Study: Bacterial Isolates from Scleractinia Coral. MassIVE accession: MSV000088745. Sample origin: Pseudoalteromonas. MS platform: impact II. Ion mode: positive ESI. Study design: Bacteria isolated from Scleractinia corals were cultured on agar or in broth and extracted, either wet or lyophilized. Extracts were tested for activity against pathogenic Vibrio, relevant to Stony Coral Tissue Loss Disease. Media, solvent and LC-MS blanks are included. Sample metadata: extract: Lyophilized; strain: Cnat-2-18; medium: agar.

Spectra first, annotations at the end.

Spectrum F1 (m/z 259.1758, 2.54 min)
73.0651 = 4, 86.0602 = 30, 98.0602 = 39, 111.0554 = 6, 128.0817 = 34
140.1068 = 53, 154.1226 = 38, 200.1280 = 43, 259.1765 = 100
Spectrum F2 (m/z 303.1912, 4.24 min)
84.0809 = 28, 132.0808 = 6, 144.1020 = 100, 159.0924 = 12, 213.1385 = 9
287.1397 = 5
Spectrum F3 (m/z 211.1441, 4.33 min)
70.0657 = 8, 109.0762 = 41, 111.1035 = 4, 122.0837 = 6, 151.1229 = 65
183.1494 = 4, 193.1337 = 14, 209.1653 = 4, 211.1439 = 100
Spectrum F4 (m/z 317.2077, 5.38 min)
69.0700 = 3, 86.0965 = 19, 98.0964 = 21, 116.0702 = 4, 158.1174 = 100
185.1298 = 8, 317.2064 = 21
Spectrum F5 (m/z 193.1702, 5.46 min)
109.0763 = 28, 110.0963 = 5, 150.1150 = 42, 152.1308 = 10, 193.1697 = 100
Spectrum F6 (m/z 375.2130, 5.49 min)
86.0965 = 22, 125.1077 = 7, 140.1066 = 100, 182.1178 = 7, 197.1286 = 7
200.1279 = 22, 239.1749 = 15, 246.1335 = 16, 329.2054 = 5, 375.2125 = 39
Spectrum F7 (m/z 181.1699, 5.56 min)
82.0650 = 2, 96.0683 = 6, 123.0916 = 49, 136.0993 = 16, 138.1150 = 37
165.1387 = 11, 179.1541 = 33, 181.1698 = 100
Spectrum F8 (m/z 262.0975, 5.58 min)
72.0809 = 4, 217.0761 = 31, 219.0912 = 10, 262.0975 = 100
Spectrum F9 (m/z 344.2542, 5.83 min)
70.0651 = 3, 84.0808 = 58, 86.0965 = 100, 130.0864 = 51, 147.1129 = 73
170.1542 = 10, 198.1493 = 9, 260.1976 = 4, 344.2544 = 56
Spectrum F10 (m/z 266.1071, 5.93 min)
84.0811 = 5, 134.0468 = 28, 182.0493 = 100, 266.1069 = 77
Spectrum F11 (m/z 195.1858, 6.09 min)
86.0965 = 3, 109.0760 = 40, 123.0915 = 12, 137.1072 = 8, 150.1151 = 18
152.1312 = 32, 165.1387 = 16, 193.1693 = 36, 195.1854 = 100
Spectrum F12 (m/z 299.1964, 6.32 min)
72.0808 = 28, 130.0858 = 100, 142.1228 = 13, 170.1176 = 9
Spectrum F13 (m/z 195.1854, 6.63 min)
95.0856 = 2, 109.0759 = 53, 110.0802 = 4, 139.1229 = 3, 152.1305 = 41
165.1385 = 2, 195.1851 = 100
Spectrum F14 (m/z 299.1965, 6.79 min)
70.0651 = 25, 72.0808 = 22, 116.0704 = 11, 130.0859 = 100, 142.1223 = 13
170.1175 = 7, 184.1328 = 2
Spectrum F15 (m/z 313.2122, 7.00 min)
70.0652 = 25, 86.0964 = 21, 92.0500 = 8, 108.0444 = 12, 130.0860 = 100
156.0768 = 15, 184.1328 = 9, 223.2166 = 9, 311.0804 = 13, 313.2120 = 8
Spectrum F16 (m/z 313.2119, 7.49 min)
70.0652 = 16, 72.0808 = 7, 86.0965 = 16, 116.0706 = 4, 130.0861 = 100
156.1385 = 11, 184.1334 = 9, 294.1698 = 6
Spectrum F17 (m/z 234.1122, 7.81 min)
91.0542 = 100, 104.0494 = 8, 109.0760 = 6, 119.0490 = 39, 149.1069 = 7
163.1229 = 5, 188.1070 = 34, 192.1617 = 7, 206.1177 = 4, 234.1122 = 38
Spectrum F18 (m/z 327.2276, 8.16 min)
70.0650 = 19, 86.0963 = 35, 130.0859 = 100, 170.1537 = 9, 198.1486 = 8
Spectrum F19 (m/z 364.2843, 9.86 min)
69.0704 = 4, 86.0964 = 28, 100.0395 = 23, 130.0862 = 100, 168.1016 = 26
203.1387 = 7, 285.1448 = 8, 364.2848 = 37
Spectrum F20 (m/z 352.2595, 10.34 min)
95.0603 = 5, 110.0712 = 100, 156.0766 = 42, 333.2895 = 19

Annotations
F1 (259.1758): Likely formula C11H22N4O3 ([M+H]+, ion C11H23N4O3+). Likely class: Carboxylic acids and derivatives.
Possible structures for C11H22N4O3 [M+H]+ (probability): CC(C)CC(NC(=O)CCCN=C(N)N)C(=O)O (in silico) 20%; not listed 80%
Peak formulas, by exact mass: 73.0651 C4H9O+; 86.0602 C4H8NO+; 98.0602 C5H8NO+; 111.0554 C5H7N2O+; 128.0817 C5H10N3O+; 140.1068 C8H14NO+; 154.1226 C9H16NO+; 200.1280 C10H18NO3+ (CH5N3 lost); 259.1765 C11H23N4O3+ (precursor)
F2 (303.1912): Likely formula C14H26N2O5 ([M+H]+, ion C14H27N2O5+).
Peak formulas, by exact mass: 84.0809 C5H10N+; 132.0808 C9H10N+; 144.1020 C7H14NO2+; 159.0924 C10H11N2+; 213.1385 C14H17N2+ (H10O5 lost)
F3 (211.1441): Likely formula C11H18N2O2 ([M+H]+, ion C11H19N2O2+).
Peak formulas, by exact mass: 70.0657 C4H8N+; 109.0762 C6H9N2+; 151.1229 C9H15N2+ (C2H4O2 lost); 183.1494 C10H19N2O+ (CO lost); 193.1337 C11H17N2O+ (H2O lost); 211.1439 C11H19N2O2+ (precursor)
F4 (317.2077): Likely formula C15H28N2O5 ([M+H]+, ion C15H29N2O5+). Likely class: Carboxylic acids and derivatives.
Peak formulas, by exact mass: 86.0965 C5H12N+; 98.0964 C6H12N+; 158.1174 C8H16NO2+; 317.2064 C15H29N2O5+ (precursor)
F5 (193.1702): Likely formula C12H20N2 ([M+H]+, ion C12H21N2+).
Peak formulas, by exact mass: 109.0763 C6H9N2+ (C6H12 lost); 110.0963 C7H12N+ (C5H9N lost); 150.1150 C9H14N2+•; 193.1697 C12H21N2+ (precursor)
F6 (375.2130): Likely formula C17H30N2O7 ([M+H]+, ion C17H31N2O7+).
Peak formulas, by exact mass: 86.0965 C5H12N+; 125.1077 C7H13N2+; 140.1066 C8H14NO+; 182.1178 C10H16NO2+; 197.1286 C10H17N2O2+; 200.1279 C10H18NO3+; 239.1749 C13H23N2O2+; 246.1335 C11H20NO5+; 329.2054 C16H29N2O5+ (CH2O2 lost); 375.2125 C17H31N2O7+ (precursor)
F7 (181.1699): Likely formula C11H20N2 ([M+H]+, ion C11H21N2+).
Possible structures for C11H20N2 [M+H]+ (probability): 2,5-bis(2-methylpropyl)-1H-imidazole, CC(C)Cc1cnc(CC(C)C)[nH]1 8%; 2,5-dibutyl-1H-imidazole, CCCCc1cnc(CCCC)[nH]1 8%; not listed 84%
Peak formulas, by exact mass: 82.0650 C5H8N+ (C6H13N lost); 123.0916 C7H11N2+ (C4H10 lost); 165.1387 C10H17N2+ (CH4 lost); 181.1698 C11H21N2+ (precursor)
F8 (262.0975): Likely formula C16H11N3O ([M+H]+, ion C16H12N3O+).
Peak formulas, by exact mass: 217.0761 C15H9N2+ (CH3NO lost); 219.0912 C15H11N2+ (HNCO lost); 262.0975 C16H12N3O+ (precursor)
F9 (344.2542): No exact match. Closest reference: isoleucylisoleucyllysine, CCC(C)C(N)C(=O)NC(C(=O)NC(CCCCN)C(=O)O)C(C)CC ([M+H]+ 373.2809), shifted by -29.0265 (-CH3N). Ion C17H34N3O4+, neutral C17H33N3O4. Treat the relationship as a lead only.
Peak formulas, by exact mass: 70.0651 C4H8N+; 84.0808 C5H10N+; 86.0965 C5H12N+; 130.0864 C6H12NO2+; 147.1129 C6H15N2O2+; 170.1542 C10H20NO+; 198.1493 C11H20NO2+; 260.1976 C12H26N3O3+ (C5H8O lost); 344.2544 C17H34N3O4+ (precursor)
F10 (266.1071): Likely formula C11H15N5OS ([M+H]+, ion C11H16N5OS+).
Possible structures for C11H15N5OS [M+H]+ (probability): CSc1nc(NCC=C(C)CO)c2[nH]cnc2n1 34%; 2-methylsulfanyl-9-(oxan-2-yl)purin-6-amine, CSc1nc(N)c2ncn(C3CCCCO3)c2n1 6%; C=C(C)CC(O)Nc1nc(SC)nc2nc[nH]c12 5%; not listed 55%
Peak formulas, by exact mass: 84.0811 C5H10N+; 134.0468 C5H4N5+; 182.0493 C6H8N5S+ (C5H8O lost); 266.1069 C11H16N5OS+ (precursor)
F11 (195.1858): Ion formula C12H23N2+; adduct and structure open.
Peak formulas, by exact mass: 86.0965 C5H12N+; 109.0760 C6H9N2+ (C6H14 lost); 123.0915 C7H11N2+ (C5H12 lost); 137.1072 C8H13N2+ (C4H10 lost); 165.1387 C10H17N2+ (C2H6 lost); 195.1854 C12H23N2+ (precursor)
F12 (299.1964): Likely formula C15H26N2O4 ([M+H]+, ion C15H27N2O4+).
Peak formulas, by exact mass: 72.0808 C4H10N+; 130.0858 C6H12NO2+; 142.1228 C8H16NO+; 170.1176 C9H16NO2+
F13 (195.1854): Ion formula C12H23N2+; adduct and structure open.
Peak formulas, by exact mass: 109.0759 C6H9N2+ (C6H14 lost); 139.1229 C8H15N2+ (C4H8 lost); 195.1851 C12H23N2+ (precursor)
F14 (299.1965): Likely formula C15H26N2O4 ([M+H]+, ion C15H27N2O4+).
Peak formulas, by exact mass: 70.0651 C4H8N+; 72.0808 C4H10N+; 116.0704 C5H10NO2+; 130.0859 C6H12NO2+; 142.1223 C8H16NO+; 170.1175 C9H16NO2+
F15 (313.2122): Likely formula C16H28N2O4 ([M+H]+, ion C16H29N2O4+).
Possible structures for C16H28N2O4 [M+H]+ (probability): CCCC(=O)NC(C(=O)N1CCCC1C(=O)OC)C(C)CC (in silico) 11%; CCCC(=O)NC(CC(C)C)C(=O)N1CCCC1C(=O)OC (in silico) 3%; not listed 86%
Peak formulas, by exact mass: 70.0652 C4H8N+; 86.0964 C5H12N+; 92.0500 C6H6N+; 108.0444 C6H6NO+; 130.0860 C6H12NO2+; 184.1328 C10H18NO2+; 223.2166 C14H27N2+ (C2H2O4 lost); 313.2120 C16H29N2O4+ (precursor)
F16 (313.2119): Likely formula C16H28N2O4 ([M+H]+, ion C16H29N2O4+).
Possible structures for C16H28N2O4 [M+H]+ (probability): CCCC(=O)NC(C(=O)N1CCCC1C(=O)OC)C(C)CC (in silico) 11%; CCCC(=O)NC(CC(C)C)C(=O)N1CCCC1C(=O)OC (in silico) 3%; not listed 86%
Peak formulas, by exact mass: 70.0652 C4H8N+; 72.0808 C4H10N+; 86.0965 C5H12N+; 116.0706 C5H10NO2+; 130.0861 C6H12NO2+; 156.1385 C9H18NO+; 184.1334 C10H18NO2+
F17 (234.1122): Likely formula C13H15NO3 ([M+H]+, ion C13H16NO3+).
Peak formulas, by exact mass: 91.0542 C7H7+; 104.0494 C7H6N+; 119.0490 C8H7O+; 188.1070 C12H14NO+ (CH2O2 lost); 234.1122 C13H16NO3+ (precursor)
F18 (327.2276): Likely formula C17H30N2O4 ([M+H]+, ion C17H31N2O4+).
Peak formulas, by exact mass: 70.0650 C4H8N+; 86.0963 C5H12N+; 130.0859 C6H12NO2+; 170.1537 C10H20NO+; 198.1486 C11H20NO2+
F19 (364.2843): Ion formula C22H38NO3+; adduct and structure open.
Peak formulas, by exact mass: 86.0964 C5H12N+; 100.0395 C4H6NO2+; 130.0862 C6H12NO2+; 168.1016 C9H14NO2+; 364.2848 C22H38NO3+ (precursor)
F20 (352.2595): Likely formula C19H33N3O3 ([M+H]+, ion C19H34N3O3+).
Possible structures for C19H33N3O3 [M+H]+ (probability): His-C13:0, CCCCCCCCCCCCC(=O)NC(Cc1ncc[nH]1)C(=O)O 17%; 3-(1H-imidazol-5-yl)-2-(tridecanoylamino)propanoic acid, CCCCCCCCCCCCC(=O)NC(Cc1cnc[nH]1)C(=O)O (in silico) 6%; not listed 77%
Peak formulas, by exact mass: 95.0603 C5H7N2+; 110.0712 C5H8N3+; 156.0766 C6H10N3O2+
